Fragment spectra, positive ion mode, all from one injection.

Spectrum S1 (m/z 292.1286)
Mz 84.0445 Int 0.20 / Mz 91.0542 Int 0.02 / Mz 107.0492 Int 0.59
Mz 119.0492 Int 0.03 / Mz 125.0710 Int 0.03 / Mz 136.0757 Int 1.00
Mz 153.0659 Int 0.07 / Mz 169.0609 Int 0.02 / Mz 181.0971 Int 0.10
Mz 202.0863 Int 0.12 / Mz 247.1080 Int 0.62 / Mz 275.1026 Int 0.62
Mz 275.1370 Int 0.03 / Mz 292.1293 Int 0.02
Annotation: Ion formula C14H18N3O4+; adduct and structure open. Retention time: 31 s.
Candidates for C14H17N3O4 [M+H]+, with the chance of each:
0.12 NC(=O)CCC1NC(=O)C(Cc2ccc(O)cc2)NC1=O (in silico)
0.88 other
Peak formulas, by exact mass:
292.1293: C14H18N3O4+ (precursor)
275.1026: C14H15N2O4+ (NH3 lost)
247.1080: C13H15N2O3+ (CH3NO lost)
202.0863: C12H12NO2+ (C2H6N2O2 lost)
181.0971: C9H13N2O2+
153.0659: C7H9N2O2+
136.0757: C8H10NO+
107.0492: C7H7O+
84.0445: C4H6NO+

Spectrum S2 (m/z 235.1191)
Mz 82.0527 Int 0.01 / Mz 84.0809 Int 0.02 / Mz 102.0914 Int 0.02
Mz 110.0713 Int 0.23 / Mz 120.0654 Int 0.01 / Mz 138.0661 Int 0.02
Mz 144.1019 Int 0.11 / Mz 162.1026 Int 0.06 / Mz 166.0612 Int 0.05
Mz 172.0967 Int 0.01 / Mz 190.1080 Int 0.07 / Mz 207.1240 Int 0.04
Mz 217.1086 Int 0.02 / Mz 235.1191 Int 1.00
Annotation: Ion formula C11H15N4O2+; adduct and structure open. Likely class: Carboxylic acids and derivatives. Retention time: 31 s.
Peak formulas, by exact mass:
235.1191: C11H15N4O2+ (precursor)
217.1086: C11H13N4O+ (H2O lost)
207.1240: C10H15N4O+ (CO lost)
166.0612: C7H8N3O2+ (C4H7N lost)
162.1026: C9H12N3+ (C2H3NO2 lost)
138.0661: C6H8N3O+ (C5H7NO lost)
110.0713: C5H8N3+
102.0914: C5H12NO+
84.0809: C5H10N+

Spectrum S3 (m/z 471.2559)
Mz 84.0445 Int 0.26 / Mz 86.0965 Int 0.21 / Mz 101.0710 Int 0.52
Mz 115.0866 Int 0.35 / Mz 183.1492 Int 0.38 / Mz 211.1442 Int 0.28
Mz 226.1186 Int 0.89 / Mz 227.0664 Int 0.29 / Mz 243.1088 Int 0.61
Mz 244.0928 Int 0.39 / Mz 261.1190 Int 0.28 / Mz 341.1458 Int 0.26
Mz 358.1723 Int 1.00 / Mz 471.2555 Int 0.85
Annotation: C20H35N6O7+; most likely C20H34N6O7 as [M+H]+. No structure assigned. Retention time: 31 s.
Peak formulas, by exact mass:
471.2555: C20H35N6O7+ (precursor)
358.1723: C14H24N5O6+
341.1458: C14H21N4O6+
261.1190: C9H17N4O5+
244.0928: C9H14N3O5+
243.1088: C9H15N4O4+
227.0664: C9H11N2O5+
226.1186: C10H16N3O3+
211.1442: C11H19N2O2+
183.1492: C10H19N2O+
115.0866: C5H11N2O+
101.0710: C4H9N2O+
86.0965: C5H12N+
84.0445: C4H6NO+

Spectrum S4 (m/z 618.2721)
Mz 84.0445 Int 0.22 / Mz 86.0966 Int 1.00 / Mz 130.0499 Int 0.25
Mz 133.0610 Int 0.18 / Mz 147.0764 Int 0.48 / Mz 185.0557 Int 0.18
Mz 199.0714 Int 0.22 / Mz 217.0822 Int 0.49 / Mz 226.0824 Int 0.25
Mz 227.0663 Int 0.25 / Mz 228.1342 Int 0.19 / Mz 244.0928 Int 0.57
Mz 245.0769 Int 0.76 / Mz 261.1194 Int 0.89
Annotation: C24H40N7O12+; most likely C24H39N7O12 as [M+H]+. No structure assigned. Retention time: 34 s.
Peak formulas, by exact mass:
261.1194: C9H17N4O5+
245.0769: C9H13N2O6+
244.0928: C9H14N3O5+
228.1342: C10H18N3O3+
227.0663: C9H11N2O5+
226.0824: C9H12N3O4+
217.0822: C8H13N2O5+
199.0714: C8H11N2O4+
185.0557: C7H9N2O4+
147.0764: C5H11N2O3+
133.0610: C4H9N2O3+
130.0499: C5H8NO3+
86.0966: C5H12N+
84.0445: C4H6NO+

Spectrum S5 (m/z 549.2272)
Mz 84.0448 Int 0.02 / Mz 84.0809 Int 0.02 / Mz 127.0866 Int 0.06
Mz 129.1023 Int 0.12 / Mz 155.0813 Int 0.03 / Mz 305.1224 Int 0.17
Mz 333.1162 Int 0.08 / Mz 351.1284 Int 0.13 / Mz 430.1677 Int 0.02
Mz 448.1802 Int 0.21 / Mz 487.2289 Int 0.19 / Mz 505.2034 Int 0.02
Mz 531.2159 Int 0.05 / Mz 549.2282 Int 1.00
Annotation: C22H34N6NaO9+; most likely C22H34N6O9 as [M+Na]+. No structure assigned. This ion alone may not settle the call. Retention time: 34 s.
Peak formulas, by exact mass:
549.2282: C22H34N6NaO9+ (precursor)
531.2159: C22H32N6NaO8+ (H2O lost)
487.2289: C21H32N6NaO6+ (CH2O3 lost)
448.1802: C18H27N5NaO7+
351.1284: C13H20N4NaO6+
155.0813: C7H11N2O2+
129.1023: C6H13N2O+
127.0866: C6H11N2O+
84.0809: C5H10N+
84.0448: C4H6NO+

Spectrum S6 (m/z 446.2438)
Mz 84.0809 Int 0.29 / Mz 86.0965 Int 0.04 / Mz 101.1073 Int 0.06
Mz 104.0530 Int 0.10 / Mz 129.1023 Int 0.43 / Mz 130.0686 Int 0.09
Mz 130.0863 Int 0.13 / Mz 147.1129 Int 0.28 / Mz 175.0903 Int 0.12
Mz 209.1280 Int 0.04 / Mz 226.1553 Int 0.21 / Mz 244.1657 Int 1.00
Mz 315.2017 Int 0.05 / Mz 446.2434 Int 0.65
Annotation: C19H36N5O5S+; most likely C19H35N5O5S as [M+H]+. No structure assigned. Retention time: 34 s.
Candidates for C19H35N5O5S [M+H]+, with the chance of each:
0.23 CSCCC(N)C(=O)NC(C)C(=O)N1CCCC1C(=O)NC(CCCCN)C(=O)O (in silico)
0.77 other
Peak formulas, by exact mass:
446.2434: C19H36N5O5S+ (precursor)
315.2017: C14H27N4O4+
244.1657: C11H22N3O3+
226.1553: C11H20N3O2+
209.1280: C11H17N2O2+
175.0903: C7H15N2OS+
147.1129: C6H15N2O2+
130.0863: C6H12NO2+
130.0686: C6H12NS+
129.1023: C6H13N2O+
104.0530: C4H10NS+
101.1073: C5H13N2+
84.0809: C5H10N+

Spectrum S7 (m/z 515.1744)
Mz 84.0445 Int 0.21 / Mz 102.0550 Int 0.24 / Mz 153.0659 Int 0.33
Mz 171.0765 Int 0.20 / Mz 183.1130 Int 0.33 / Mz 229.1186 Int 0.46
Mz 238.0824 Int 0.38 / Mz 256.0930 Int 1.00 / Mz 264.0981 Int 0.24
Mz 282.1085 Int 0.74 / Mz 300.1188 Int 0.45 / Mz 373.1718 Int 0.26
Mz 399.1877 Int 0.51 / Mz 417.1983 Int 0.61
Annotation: C17H32N4O12P+; most likely C17H31N4O12P as [M+H]+. No structure assigned. Retention time: 38 s.
Peak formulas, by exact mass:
417.1983: C17H29N4O8+ (H3PO4 lost)
300.1188: C12H18N3O6+
282.1085: C12H16N3O5+
264.0981: C12H14N3O4+
256.0930: C10H14N3O5+
238.0824: C10H12N3O4+
229.1186: C10H17N2O4+
183.1130: C9H15N2O2+
171.0765: C7H11N2O3+
153.0659: C7H9N2O2+
102.0550: C4H8NO2+
84.0445: C4H6NO+

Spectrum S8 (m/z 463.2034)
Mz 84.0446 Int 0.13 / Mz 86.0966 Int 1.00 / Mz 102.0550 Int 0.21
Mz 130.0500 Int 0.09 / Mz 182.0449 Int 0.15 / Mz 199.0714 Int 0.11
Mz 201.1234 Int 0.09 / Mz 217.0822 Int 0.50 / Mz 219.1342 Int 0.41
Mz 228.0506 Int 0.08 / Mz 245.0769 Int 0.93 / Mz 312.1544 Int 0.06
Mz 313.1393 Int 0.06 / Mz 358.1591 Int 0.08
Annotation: C18H31N4O10+; most likely C18H30N4O10 as [M+H]+. No structure assigned. Likely class: Polypeptides. Retention time: 42 s.
Candidates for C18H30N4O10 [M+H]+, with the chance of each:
0.06 CC(C)CC(NC(=O)C(CCC(=O)O)NC(=O)C(N)CC(=O)O)C(=O)NC(CO)C(=O)O (in silico)
0.04 CCC(C)C(NC(=O)C(CCC(=O)O)NC(=O)C(N)CC(=O)O)C(=O)NC(CO)C(=O)O (in silico)
0.90 other
Peak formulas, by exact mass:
313.1393: C14H21N2O6+
312.1544: C14H22N3O5+
245.0769: C9H13N2O6+
228.0506: C9H10NO6+
219.1342: C9H19N2O4+
217.0822: C8H13N2O5+
201.1234: C9H17N2O3+
199.0714: C8H11N2O4+
182.0449: C8H8NO4+
130.0500: C5H8NO3+
102.0550: C4H8NO2+
86.0966: C5H12N+
84.0446: C4H6NO+

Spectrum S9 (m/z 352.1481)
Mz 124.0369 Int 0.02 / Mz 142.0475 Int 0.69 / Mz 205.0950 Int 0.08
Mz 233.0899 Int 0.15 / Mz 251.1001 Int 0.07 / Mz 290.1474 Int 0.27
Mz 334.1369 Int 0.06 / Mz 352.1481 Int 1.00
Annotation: C14H23N3NaO6+; most likely C14H23N3O6 as [M+Na]+. No structure assigned. Retention time: 47 s.
Peak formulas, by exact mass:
352.1481: C14H23N3NaO6+ (precursor)
334.1369: C14H21N3NaO5+ (H2O lost)
290.1474: C13H21N3NaO3+ (CH2O3 lost)
251.1001: C10H16N2NaO4+
233.0899: C10H14N2NaO3+
205.0950: C9H14N2NaO2+
142.0475: C4H9NNaO3+

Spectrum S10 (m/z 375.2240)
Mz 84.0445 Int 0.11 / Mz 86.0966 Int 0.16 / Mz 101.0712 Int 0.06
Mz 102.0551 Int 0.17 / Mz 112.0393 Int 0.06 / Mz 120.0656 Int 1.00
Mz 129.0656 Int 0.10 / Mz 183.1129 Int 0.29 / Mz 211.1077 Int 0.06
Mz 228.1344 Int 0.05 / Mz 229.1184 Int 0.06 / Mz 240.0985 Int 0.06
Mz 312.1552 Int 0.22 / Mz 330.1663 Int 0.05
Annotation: Ion formula C16H31N4O6+; adduct and structure open. This ion alone may not settle the call. Retention time: 48 s.
Peak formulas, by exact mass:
330.1663: C14H24N3O6+ (C2H7N lost)
312.1552: C14H22N3O5+ (C2H9NO lost)
229.1184: C10H17N2O4+
228.1344: C10H18N3O3+
211.1077: C10H15N2O3+
183.1129: C9H15N2O2+
129.0656: C5H9N2O2+
120.0656: C4H10NO3+
112.0393: C5H6NO2+
102.0551: C4H8NO2+
101.0712: C4H9N2O+
86.0966: C5H12N+
84.0445: C4H6NO+

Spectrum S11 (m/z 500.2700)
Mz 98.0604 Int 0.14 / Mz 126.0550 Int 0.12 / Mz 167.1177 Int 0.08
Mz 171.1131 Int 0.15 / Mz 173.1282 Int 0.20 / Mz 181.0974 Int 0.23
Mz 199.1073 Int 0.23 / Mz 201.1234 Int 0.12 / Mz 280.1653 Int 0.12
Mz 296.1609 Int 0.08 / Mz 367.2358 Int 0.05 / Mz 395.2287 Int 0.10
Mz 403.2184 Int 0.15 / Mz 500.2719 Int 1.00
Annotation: C22H38N5O8+; most likely C22H37N5O8 as [M+H]+. No structure assigned. Likely class: Polypeptides. Retention time: 48 s.
Candidates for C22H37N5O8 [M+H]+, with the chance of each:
0.16 CC(C)C(NC(=O)C(NC(=O)C1CCCN1C(=O)C1CCCN1)C(C)O)C(=O)NC(CO)C(=O)O (in silico)
0.84 other
Peak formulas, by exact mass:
500.2719: C22H38N5O8+ (precursor)
403.2184: C17H31N4O7+ (C5H7NO lost)
395.2287: C19H31N4O5+
296.1609: C14H22N3O4+
280.1653: C14H22N3O3+
201.1234: C9H17N2O3+
199.1073: C9H15N2O3+
181.0974: C9H13N2O2+
173.1282: C8H17N2O2+
171.1131: C8H15N2O2+
167.1177: C9H15N2O+
126.0550: C6H8NO2+
98.0604: C5H8NO+

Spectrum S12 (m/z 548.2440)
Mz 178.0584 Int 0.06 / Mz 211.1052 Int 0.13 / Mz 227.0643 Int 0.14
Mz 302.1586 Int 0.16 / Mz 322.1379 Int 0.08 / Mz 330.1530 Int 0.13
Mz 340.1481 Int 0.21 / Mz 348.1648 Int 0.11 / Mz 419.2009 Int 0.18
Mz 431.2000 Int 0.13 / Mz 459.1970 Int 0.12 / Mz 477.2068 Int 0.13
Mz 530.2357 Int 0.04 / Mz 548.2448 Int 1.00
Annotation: C22H35N7NaO8+; most likely C22H35N7O8 as [M+Na]+. No structure assigned. Retention time: 50 s.
Peak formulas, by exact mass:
548.2448: C22H35N7NaO8+ (precursor)
530.2357: C22H33N7NaO7+ (H2O lost)
477.2068: C19H30N6NaO7+ (C3H5NO lost)
431.2000: C18H28N6NaO5+
419.2009: C17H28N6NaO5+
211.1052: C8H16N2NaO3+
178.0584: C6H9N3NaO2+

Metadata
Listed for the study as a whole: Pseudomonas, Bacillus
Mass spectrometer: Q Exactive
Preparation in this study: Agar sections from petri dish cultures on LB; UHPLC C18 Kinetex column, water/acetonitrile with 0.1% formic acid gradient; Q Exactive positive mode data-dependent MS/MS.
Medium: LB agar
Time: 96 h
Dataset: Pseud Bac timecourse 2
